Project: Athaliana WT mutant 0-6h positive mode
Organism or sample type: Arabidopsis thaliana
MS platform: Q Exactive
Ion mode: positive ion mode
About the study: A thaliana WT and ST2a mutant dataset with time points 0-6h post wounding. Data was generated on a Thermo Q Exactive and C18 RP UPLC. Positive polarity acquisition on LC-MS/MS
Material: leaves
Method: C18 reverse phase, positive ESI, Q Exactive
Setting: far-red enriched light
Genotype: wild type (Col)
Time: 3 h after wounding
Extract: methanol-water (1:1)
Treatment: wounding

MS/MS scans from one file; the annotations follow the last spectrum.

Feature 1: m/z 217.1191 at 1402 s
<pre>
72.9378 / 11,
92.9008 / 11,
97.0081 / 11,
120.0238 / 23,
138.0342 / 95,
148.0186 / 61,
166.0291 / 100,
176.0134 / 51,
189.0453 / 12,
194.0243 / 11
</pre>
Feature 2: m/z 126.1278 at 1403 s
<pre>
55.0549 / 100 <C4H7+>,
56.9654 / 10,
83.0861 / 93 <C6H11+>,
84.0561 / 7,
84.9603 / 60,
101.9641 / 9,
102.9487 / 14,
102.9706 / 7,
113.9640 / 12,
126.1279 / 100 <precursor>
</pre>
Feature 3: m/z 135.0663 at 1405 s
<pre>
66.0345 / 5 <C4H4N+>,
67.0298 / 15 <C3H3N2+>,
68.0500 / 4 <C4H6N+>,
81.0453 / 3 <C4H5N2+>,
91.0295 / 4 <C5H3N2+>,
93.0452 / 17 <C5H5N2+>,
94.0404 / 4 <C4H4N3+>,
108.0559 / 5 <C5H6N3+>,
118.0403 / 3 <C6H4N3+>,
135.0666 / 100 <precursor>
</pre>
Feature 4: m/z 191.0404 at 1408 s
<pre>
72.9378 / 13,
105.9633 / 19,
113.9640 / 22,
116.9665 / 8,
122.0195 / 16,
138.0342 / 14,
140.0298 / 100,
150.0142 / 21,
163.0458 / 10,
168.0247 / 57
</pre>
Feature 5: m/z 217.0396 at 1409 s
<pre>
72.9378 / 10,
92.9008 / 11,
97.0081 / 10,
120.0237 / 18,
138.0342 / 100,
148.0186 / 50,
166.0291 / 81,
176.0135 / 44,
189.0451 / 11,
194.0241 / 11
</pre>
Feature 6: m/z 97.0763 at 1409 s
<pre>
56.0502 / 100 <C3H6N+>,
57.0580 / 6,
68.0501 / 16 <C4H6N+>,
69.0454 / 8 <C3H5N2+>,
70.0658 / 24 <C4H8N+>,
80.0501 / 22 <C5H6N+>,
82.0532 / 9,
97.0765 / 88 <precursor>
</pre>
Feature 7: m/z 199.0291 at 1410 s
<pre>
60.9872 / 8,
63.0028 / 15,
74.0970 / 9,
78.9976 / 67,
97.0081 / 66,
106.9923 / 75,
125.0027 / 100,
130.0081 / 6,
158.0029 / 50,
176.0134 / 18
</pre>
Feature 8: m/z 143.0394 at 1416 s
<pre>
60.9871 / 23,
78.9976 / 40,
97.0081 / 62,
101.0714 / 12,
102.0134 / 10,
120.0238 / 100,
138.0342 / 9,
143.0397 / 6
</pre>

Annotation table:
1 (217.1191): Unknown.
2 (126.1278): Composition C8H16N+; not identified further. (p = 0.99)
3 (135.0663): Ion C6H7N4+, likely [M+H]+ of C6H6N4; structure open.
Chance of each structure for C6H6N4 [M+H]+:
  (4-methylpyrimidin-2-yl)cyanamide, Cc1ccnc(NC#N)n1 (0.13)
  2,5-dimethylimidazo[4,5-d]imidazole, CC1=NC2=NC(C)=NC2=N1 (0.04)
  none of these (0.83)
4 (191.0404): Unassigned.
5 (217.0396): Not annotated.
6 (97.0763): Composition C5H9N2+; not identified further.
7 (199.0291): Not annotated.
8 (143.0394): Unknown.
